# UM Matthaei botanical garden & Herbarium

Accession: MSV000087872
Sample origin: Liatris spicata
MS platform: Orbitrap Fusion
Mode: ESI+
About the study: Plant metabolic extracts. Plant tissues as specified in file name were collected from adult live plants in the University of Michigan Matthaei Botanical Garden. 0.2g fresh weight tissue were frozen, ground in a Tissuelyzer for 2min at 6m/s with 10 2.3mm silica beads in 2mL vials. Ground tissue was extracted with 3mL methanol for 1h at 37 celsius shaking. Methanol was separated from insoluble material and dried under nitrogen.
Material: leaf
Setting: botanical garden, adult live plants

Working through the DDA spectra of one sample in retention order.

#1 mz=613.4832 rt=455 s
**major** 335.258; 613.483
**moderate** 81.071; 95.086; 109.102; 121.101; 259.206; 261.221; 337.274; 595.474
Likely formula C39H64O5 ([M+H]+, ion C39H65O5+).
Peak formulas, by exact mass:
- 613.483: C39H65O5+ precursor
- 595.474: C39H63O4+ (H2O lost)
- 337.274: C21H37O3+
- 335.258: C21H35O3+
- 261.221: C18H29O+
- 259.206: C18H27O+
- 121.101: C9H13+
- 109.102: C8H13+
- 95.086: C7H11+
- 81.071: C6H9+

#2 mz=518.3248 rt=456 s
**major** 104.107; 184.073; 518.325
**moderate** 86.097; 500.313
LPC 18:3, C26H48NO7P, [M+H]+; lysophosphatidylcholine by its class-specific fragments.
Peak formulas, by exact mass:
- 518.325: C26H49NO7P+ precursor
- 184.073: C5H15NO4P+
- 104.107: C5H14NO+
- 86.097: C5H12N+

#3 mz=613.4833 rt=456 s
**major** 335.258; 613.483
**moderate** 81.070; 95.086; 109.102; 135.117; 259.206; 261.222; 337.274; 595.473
Likely formula C39H64O5 ([M+H]+, ion C39H65O5+).
Peak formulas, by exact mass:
- 613.483: C39H65O5+ precursor
- 595.473: C39H63O4+ (H2O lost)
- 337.274: C21H37O3+
- 335.258: C21H35O3+
- 261.222: C18H29O+
- 259.206: C18H27O+
- 135.117: C10H15+
- 109.102: C8H13+
- 95.086: C7H11+
- 81.070: C6H9+

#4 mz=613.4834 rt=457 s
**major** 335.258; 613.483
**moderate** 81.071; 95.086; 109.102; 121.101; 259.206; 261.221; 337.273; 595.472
Likely formula C39H64O5 ([M+H]+, ion C39H65O5+). Class: Glycerolipids.
Peak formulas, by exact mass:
- 613.483: C39H65O5+ precursor
- 595.472: C39H63O4+ (H2O lost)
- 335.258: C21H35O3+
- 261.221: C18H29O+
- 259.206: C18H27O+
- 121.101: C9H13+
- 109.102: C8H13+
- 95.086: C7H11+
- 81.071: C6H9+

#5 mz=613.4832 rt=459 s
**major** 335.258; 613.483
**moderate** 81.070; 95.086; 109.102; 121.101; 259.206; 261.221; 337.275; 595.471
Likely formula C39H64O5 ([M+H]+, ion C39H65O5+).
Peak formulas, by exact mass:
- 613.483: C39H65O5+ precursor
- 337.275: C21H37O3+
- 335.258: C21H35O3+
- 261.221: C18H29O+
- 259.206: C18H27O+
- 121.101: C9H13+
- 109.102: C8H13+
- 95.086: C7H11+
- 81.070: C6H9+

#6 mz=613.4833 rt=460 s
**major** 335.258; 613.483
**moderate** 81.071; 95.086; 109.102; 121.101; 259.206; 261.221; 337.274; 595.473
Likely formula C39H64O5 ([M+H]+, ion C39H65O5+). Class: Glycerolipids.
Peak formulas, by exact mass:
- 613.483: C39H65O5+ precursor
- 595.473: C39H63O4+ (H2O lost)
- 337.274: C21H37O3+
- 335.258: C21H35O3+
- 261.221: C18H29O+
- 259.206: C18H27O+
- 121.101: C9H13+
- 109.102: C8H13+
- 95.086: C7H11+
- 81.071: C6H9+

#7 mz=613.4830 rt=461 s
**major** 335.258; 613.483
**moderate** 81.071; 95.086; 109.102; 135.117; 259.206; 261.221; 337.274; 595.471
Likely formula C39H64O5 ([M+H]+, ion C39H65O5+). Class: Glycerolipids.
Peak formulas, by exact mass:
- 613.483: C39H65O5+ precursor
- 337.274: C21H37O3+
- 335.258: C21H35O3+
- 259.206: C18H27O+
- 135.117: C10H15+
- 109.102: C8H13+
- 95.086: C7H11+
- 81.071: C6H9+

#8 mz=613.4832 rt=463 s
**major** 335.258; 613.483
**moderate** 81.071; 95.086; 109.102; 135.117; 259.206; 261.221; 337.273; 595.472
Likely formula C39H64O5 ([M+H]+, ion C39H65O5+). Class: Glycerolipids.
Peak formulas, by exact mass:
- 613.483: C39H65O5+ precursor
- 595.472: C39H63O4+ (H2O lost)
- 335.258: C21H35O3+
- 261.221: C18H29O+
- 259.206: C18H27O+
- 135.117: C10H15+
- 109.102: C8H13+
- 95.086: C7H11+
- 81.071: C6H9+

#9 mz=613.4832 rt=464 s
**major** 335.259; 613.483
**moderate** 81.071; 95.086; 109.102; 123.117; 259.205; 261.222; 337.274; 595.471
Likely formula C39H64O5 ([M+H]+, ion C39H65O5+).
Peak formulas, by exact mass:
- 613.483: C39H65O5+ precursor
- 337.274: C21H37O3+
- 335.259: C21H35O3+
- 261.222: C18H29O+
- 259.205: C18H27O+
- 123.117: C9H15+
- 109.102: C8H13+
- 95.086: C7H11+
- 81.071: C6H9+

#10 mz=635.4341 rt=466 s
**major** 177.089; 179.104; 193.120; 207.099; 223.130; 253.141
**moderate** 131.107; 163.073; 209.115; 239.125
Not annotated.

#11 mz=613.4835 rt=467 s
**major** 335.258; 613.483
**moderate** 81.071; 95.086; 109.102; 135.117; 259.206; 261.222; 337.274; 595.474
Likely formula C39H64O5 ([M+H]+, ion C39H65O5+).
Peak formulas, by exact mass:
- 613.483: C39H65O5+ precursor
- 595.474: C39H63O4+ (H2O lost)
- 337.274: C21H37O3+
- 335.258: C21H35O3+
- 261.222: C18H29O+
- 259.206: C18H27O+
- 135.117: C10H15+
- 109.102: C8H13+
- 95.086: C7H11+
- 81.071: C6H9+

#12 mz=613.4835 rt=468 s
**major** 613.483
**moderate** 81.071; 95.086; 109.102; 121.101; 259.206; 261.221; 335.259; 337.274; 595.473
Likely formula C39H64O5 ([M+H]+, ion C39H65O5+). Class: Glycerolipids.
Peak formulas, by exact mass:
- 613.483: C39H65O5+ precursor
- 595.473: C39H63O4+ (H2O lost)
- 337.274: C21H37O3+
- 335.259: C21H35O3+
- 261.221: C18H29O+
- 259.206: C18H27O+
- 121.101: C9H13+
- 109.102: C8H13+
- 95.086: C7H11+
- 81.071: C6H9+

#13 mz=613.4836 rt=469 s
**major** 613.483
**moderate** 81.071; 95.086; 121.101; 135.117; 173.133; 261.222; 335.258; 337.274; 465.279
Likely formula C39H64O5 ([M+H]+, ion C39H65O5+). Class: Glycerolipids.
Peak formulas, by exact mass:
- 613.483: C39H65O5+ precursor
- 337.274: C21H37O3+
- 335.258: C21H35O3+
- 261.222: C18H29O+
- 173.133: C13H17+
- 135.117: C10H15+
- 121.101: C9H13+
- 95.086: C7H11+
- 81.071: C6H9+

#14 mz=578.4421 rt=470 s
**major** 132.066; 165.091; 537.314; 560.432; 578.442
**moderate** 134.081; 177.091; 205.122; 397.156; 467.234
Composition C34H60NO6+; not identified further. Class: Prenol lipids.
Peak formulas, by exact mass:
- 578.442: C34H60NO6+ precursor
- 560.432: C34H58NO5+ (H2O lost)
- 205.122: C13H17O2+
- 177.091: C11H13O2+
- 165.091: C10H13O2+
- 134.081: C5H12NO3+
- 132.066: C5H10NO3+

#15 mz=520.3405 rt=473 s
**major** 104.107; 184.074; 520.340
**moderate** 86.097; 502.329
Fragments are those of a lysophosphatidylcholine. Mass fits LPC 18:2, C26H50NO7P, as [M+H]+.
Peak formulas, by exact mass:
- 520.340: C26H51NO7P+ precursor
- 502.329: C26H49NO6P+ (H2O lost)
- 184.074: C5H15NO4P+
- 104.107: C5H14NO+
- 86.097: C5H12N+

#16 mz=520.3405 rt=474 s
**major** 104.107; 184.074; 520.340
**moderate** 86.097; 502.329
lysophosphatidylcholine; LPC 18:2; C26H50NO7P; [M+H]+. The chain is known only by its carbons and double bonds.
Peak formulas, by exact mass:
- 520.340: C26H51NO7P+ precursor
- 502.329: C26H49NO6P+ (H2O lost)
- 184.074: C5H15NO4P+
- 104.107: C5H14NO+
- 86.097: C5H12N+

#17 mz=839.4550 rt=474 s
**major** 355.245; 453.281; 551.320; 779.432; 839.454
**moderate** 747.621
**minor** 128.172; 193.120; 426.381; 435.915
No confident match or formula.

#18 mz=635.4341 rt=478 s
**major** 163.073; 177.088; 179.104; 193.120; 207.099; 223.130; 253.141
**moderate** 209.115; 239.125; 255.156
No annotation.

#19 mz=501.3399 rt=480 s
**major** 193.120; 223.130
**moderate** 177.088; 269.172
Unassigned.

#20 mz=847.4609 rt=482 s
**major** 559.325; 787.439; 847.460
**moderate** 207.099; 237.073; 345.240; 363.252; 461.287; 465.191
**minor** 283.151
Unknown.

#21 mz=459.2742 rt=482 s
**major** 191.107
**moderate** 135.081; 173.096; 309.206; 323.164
Composition C27H39O6+; not identified further.
Peak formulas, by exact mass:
- 309.206: C18H29O4+
- 191.107: C12H15O2+
- 173.096: C12H13O+
- 135.081: C9H11O+

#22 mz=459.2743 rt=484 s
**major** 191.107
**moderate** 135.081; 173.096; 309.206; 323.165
Composition C27H39O6+; not identified further. Class: Benzene and substituted derivatives.
Peak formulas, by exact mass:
- 309.206: C18H29O4+
- 191.107: C12H15O2+
- 173.096: C12H13O+
- 135.081: C9H11O+

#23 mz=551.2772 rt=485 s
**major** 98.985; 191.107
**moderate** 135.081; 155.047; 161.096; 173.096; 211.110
Composition C29H44O8P+; not identified further.
Peak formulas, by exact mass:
- 211.110: C8H20O4P+
- 191.107: C12H15O2+
- 173.096: C12H13O+
- 161.096: C11H13O+
- 155.047: C4H12O4P+
- 135.081: C9H11O+
- 98.985: H4O4P+

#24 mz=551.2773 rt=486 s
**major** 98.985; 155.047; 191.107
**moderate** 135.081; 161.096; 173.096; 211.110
Composition C29H44O8P+; not identified further.
Peak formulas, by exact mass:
- 211.110: C8H20O4P+
- 191.107: C12H15O2+
- 173.096: C12H13O+
- 161.096: C11H13O+
- 155.047: C4H12O4P+
- 135.081: C9H11O+
- 98.985: H4O4P+

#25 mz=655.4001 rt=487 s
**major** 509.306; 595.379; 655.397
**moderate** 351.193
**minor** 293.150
Not annotated.

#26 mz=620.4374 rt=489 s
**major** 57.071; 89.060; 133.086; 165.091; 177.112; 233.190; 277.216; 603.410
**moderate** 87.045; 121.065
Level 3: related to the [M+NH4]+ ion of Nonoxynol-9, CCCCCCCCCc1ccc(OCCOCCOCCOCCOCCOCCOCCOCCOCCO)cc1, with -CH2 (-14.0157 Da). 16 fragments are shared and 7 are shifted. That gives C32H58O10 ([M+NH4]+). Suggests one CH2 fewer (demethylated form or lower homolog). The formula is firmer than the structure.
Peak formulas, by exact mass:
- 603.410: C32H59O10+ (NH3 lost)
- 277.216: C18H29O2+
- 233.190: C16H25O+
- 177.112: C8H17O4+
- 165.091: C10H13O2+
- 133.086: C6H13O3+
- 121.065: C8H9O+
- 89.060: C4H9O2+
- 87.045: C4H7O2+
- 57.071: C4H9+

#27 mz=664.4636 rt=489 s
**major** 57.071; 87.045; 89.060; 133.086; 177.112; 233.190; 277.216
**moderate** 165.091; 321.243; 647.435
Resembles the [M+NH4]+ spectrum of Nonoxynol-9 (CCCCCCCCCc1ccc(OCCOCCOCCOCCOCCOCCOCCOCCOCCO)cc1, m/z 634.4525); the precursor differs by +CH2O. (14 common, 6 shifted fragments) Formula C34H62O11, [M+NH4]+. The link is tentative.
Peak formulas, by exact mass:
- 321.243: C20H33O3+
- 277.216: C18H29O2+
- 177.112: C8H17O4+
- 165.091: C10H13O2+
- 133.086: C6H13O3+
- 89.060: C4H9O2+
- 87.045: C4H7O2+
- 57.071: C4H9+

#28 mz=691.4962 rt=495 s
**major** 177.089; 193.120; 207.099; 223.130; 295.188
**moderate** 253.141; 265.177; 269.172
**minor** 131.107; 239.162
No confident match or formula.

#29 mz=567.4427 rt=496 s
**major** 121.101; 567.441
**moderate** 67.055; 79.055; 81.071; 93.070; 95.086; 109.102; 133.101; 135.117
Composition C37H59O4+; not identified further.
Peak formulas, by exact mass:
- 567.441: C37H59O4+ precursor
- 135.117: C10H15+
- 133.101: C10H13+
- 121.101: C9H13+
- 109.102: C8H13+
- 95.086: C7H11+
- 93.070: C7H9+
- 81.071: C6H9+
- 79.055: C6H7+
- 67.055: C5H7+

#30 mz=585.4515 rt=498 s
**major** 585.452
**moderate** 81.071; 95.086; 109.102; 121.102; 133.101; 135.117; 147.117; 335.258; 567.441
Composition C37H61O5+; not identified further.
Peak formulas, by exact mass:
- 585.452: C37H61O5+ precursor
- 567.441: C37H59O4+ (H2O lost)
- 335.258: C21H35O3+
- 147.117: C11H15+
- 135.117: C10H15+
- 133.101: C10H13+
- 121.102: C9H13+
- 109.102: C8H13+
- 95.086: C7H11+
- 81.071: C6H9+

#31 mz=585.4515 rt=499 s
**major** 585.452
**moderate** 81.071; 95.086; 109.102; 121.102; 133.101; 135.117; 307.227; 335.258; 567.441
Composition C37H61O5+; not identified further.
Peak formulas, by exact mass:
- 585.452: C37H61O5+ precursor
- 567.441: C37H59O4+ (H2O lost)
- 335.258: C21H35O3+
- 307.227: C19H31O3+
- 135.117: C10H15+
- 133.101: C10H13+
- 121.102: C9H13+
- 109.102: C8H13+
- 95.086: C7H11+
- 81.071: C6H9+

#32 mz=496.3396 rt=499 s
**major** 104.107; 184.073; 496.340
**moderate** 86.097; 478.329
Lipid: LPC 16:0 (C24H50NO7P, [M+H]+).
Peak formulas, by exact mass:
- 496.340: C24H51NO7P+ precursor
- 478.329: C24H49NO6P+ (H2O lost)
- 184.073: C5H15NO4P+
- 104.107: C5H14NO+
- 86.097: C5H12N+

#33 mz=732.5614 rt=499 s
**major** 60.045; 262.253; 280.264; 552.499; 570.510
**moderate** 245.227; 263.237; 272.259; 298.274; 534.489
Likely formula C40H77NO10 ([M+H]+, ion C40H78NO10+).
Peak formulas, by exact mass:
- 570.510: C34H68NO5+
- 552.499: C34H66NO4+
- 534.489: C34H64NO3+
- 298.274: C18H36NO2+
- 280.264: C18H34NO+
- 272.259: C16H34NO2+
- 262.253: C18H32N+
- 245.227: C18H29+
- 60.045: C2H6NO+

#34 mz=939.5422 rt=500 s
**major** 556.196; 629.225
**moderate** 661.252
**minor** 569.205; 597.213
Unassigned.

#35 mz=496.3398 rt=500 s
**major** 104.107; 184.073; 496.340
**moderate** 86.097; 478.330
[M+H]+ of LPC 16:0, C24H50NO7P (rule-based lipid annotation). The spectrum gives chain length, not branching or attachment site.
Peak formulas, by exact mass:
- 496.340: C24H51NO7P+ precursor
- 478.330: C24H49NO6P+ (H2O lost)
- 184.073: C5H15NO4P+
- 104.107: C5H14NO+
- 86.097: C5H12N+

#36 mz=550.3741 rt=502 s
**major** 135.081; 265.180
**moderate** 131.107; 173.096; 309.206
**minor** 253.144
Composition C31H52NO7+; not identified further.
Peak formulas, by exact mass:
- 309.206: C18H29O4+
- 265.180: C16H25O3+
- 253.144: C14H21O4+
- 173.096: C12H13O+
- 135.081: C9H11O+
- 131.107: C7H15O2+

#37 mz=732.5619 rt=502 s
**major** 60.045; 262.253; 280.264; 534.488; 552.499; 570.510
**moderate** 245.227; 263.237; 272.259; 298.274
Likely formula C40H77NO10 ([M+H]+, ion C40H78NO10+). Class: Sphingolipids.
Peak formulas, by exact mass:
- 570.510: C34H68NO5+
- 552.499: C34H66NO4+
- 534.488: C34H64NO3+
- 298.274: C18H36NO2+
- 280.264: C18H34NO+
- 272.259: C16H34NO2+
- 263.237: C18H31O+
- 262.253: C18H32N+
- 245.227: C18H29+
- 60.045: C2H6NO+

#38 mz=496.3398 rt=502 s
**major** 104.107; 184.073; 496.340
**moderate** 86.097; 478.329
Level 3: LPC 16:0 | C24H50NO7P | [M+H]+.
Peak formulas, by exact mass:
- 496.340: C24H51NO7P+ precursor
- 478.329: C24H49NO6P+ (H2O lost)
- 184.073: C5H15NO4P+
- 104.107: C5H14NO+
- 86.097: C5H12N+
